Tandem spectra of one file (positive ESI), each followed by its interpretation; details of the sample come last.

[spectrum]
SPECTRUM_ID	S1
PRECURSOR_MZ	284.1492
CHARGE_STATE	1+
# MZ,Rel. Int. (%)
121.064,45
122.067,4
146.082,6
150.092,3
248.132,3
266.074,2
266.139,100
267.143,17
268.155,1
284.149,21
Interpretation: Ion C14H22NO5+, likely [M+H]+ of C14H21NO5; structure open. Confidence 0.91. Eluted at 0.5 min.

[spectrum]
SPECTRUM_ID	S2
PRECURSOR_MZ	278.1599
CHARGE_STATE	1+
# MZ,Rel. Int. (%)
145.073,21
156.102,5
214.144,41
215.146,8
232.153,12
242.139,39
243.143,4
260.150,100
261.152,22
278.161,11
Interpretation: Ion C12H24NO6+, likely [M+H]+ of C12H23NO6; structure open. Confidence 0.98. Eluted at 0.6 min.

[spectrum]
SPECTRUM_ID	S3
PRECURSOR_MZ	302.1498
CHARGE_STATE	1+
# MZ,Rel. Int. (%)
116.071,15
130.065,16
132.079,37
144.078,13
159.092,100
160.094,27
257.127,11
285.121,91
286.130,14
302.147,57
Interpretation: C16H19N3O3, [M+H]+: trp-pro or an isomer (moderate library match). N1(C(=O)C(N)Cc2c[nH]c3ccccc23)CCCC1C(=O)O. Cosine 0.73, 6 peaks. Eluted at 2.3 min.

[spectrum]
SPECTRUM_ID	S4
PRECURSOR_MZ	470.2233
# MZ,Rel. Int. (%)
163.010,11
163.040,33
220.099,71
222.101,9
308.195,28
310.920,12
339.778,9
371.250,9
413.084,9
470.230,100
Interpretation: Unassigned. Eluted at 2.5 min.

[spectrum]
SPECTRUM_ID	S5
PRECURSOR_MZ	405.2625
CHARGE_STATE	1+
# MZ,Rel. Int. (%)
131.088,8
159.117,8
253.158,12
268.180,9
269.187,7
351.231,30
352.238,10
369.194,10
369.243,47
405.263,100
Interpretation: Composition C24H37O5+; not identified further. Confidence 0.95. Eluted at 4.1 min.

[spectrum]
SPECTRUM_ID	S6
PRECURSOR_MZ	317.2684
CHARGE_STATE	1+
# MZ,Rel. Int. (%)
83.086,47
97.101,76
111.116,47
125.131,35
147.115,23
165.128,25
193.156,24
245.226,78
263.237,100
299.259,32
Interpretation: Ion C18H37O4+, likely [M+H]+ of C18H36O4; structure open. Confidence 0.97. Eluted at 5.0 min.

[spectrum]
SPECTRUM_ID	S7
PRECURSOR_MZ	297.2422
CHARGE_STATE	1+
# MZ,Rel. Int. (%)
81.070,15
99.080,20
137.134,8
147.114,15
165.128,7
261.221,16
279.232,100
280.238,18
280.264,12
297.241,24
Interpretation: Ion C18H33O3+, likely [M+H]+ of C18H32O3; structure open. Class: Fatty Acyls. Confidence 0.91. Eluted at 5.1 min.

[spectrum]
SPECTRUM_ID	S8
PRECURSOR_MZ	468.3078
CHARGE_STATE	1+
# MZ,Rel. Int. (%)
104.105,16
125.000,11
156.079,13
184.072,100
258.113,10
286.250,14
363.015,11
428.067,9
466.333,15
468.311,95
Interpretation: Composition C22H47NO7P+; not identified further. Class: Glycerophospholipids. Confidence 0.91. Eluted at 5.4 min.

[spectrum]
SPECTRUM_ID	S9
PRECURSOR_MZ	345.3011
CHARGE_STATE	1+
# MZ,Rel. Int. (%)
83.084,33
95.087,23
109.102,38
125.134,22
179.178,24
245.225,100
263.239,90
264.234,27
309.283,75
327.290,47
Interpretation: Ion C20H41O4+, likely [M+H]+ of C20H40O4; structure open. Class: Fatty Acyls. Confidence 0.93. Eluted at 6.0 min.

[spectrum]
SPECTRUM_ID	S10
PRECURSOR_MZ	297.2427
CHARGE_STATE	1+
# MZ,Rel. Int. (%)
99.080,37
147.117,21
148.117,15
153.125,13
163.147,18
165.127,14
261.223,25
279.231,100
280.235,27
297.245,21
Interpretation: Ion C18H33O3+, likely [M+H]+ of C18H32O3; structure open. Confidence 0.91. Eluted at 6.1 min.

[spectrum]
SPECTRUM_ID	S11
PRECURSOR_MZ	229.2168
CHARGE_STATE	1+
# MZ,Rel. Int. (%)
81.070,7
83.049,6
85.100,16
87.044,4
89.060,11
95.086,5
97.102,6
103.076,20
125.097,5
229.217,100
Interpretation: Composition C14H29O2+; not identified further. Confidence 1.00. Eluted at 6.8 min.

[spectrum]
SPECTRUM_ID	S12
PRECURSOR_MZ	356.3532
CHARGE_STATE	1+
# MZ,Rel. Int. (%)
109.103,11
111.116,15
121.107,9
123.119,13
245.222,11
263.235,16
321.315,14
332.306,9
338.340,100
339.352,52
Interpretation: Composition C22H46NO2+; not identified further. Confidence 0.98. Eluted at 7.0 min.

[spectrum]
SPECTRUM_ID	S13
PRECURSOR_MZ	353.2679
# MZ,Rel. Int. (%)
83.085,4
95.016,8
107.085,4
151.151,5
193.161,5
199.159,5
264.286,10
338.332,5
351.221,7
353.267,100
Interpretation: Not annotated. Eluted at 7.0 min.

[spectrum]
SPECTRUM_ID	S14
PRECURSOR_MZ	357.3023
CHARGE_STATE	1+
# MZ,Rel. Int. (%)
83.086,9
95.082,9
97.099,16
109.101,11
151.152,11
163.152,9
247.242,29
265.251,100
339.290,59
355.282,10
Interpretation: Ion C21H41O4+, likely [M+H]+ of C21H40O4; structure open. Confidence 0.77. Eluted at 7.2 min.

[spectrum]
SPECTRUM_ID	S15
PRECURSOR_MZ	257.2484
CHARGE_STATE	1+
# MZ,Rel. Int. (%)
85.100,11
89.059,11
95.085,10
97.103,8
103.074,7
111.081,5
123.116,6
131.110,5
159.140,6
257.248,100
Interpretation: Composition C16H33O2+; not identified further. Confidence 1.00. Eluted at 7.5 min.
Candidates for C16H32O2 [M+H]+, with the chance of each: Methyl pentadecanoate, CCCCCCCCCCCCCCC(=O)OC: 25%; not listed: 75%

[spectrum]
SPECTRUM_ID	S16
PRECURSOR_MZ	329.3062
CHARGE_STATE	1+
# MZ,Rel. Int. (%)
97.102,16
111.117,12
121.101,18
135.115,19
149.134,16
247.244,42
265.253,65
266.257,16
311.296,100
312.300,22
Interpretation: Ion C20H41O3+, likely [M+H]+ of C20H40O3; structure open. Confidence 0.99. Eluted at 7.5 min.
Candidates for C20H40O3 [M+H]+, with the chance of each: ethyl 12-hydroxyoctadecanoate, CCCCCCC(O)CCCCCCCCCCC(=O)OCC: 9%; ethyl 10-hydroxyoctadecanoate, CCCCCCCCC(O)CCCCCCCCC(=O)OCC: 7%; ethyl 9-hydroxyoctadecanoate, CCCCCCCCCC(O)CCCCCCCC(=O)OCC: 6%; not listed: 78%

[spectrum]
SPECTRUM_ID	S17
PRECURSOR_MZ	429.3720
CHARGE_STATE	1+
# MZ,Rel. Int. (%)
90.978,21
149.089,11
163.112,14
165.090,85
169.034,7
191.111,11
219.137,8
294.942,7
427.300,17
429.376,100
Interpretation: Composition C29H49O2+; not identified further. Confidence 0.92. Eluted at 9.1 min.

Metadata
Source: Homo sapiens
MS platform: impact
Study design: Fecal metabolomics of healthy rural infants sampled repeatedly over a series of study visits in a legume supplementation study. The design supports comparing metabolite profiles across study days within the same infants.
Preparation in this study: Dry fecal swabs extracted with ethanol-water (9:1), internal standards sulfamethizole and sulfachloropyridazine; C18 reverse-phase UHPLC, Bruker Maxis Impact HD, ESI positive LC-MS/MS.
Extract: ethanol-water (9:1)
Material: feces
Method: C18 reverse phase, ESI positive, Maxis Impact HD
Clinical group: healthy
Time: day 12
Title: Malawi Legume Study
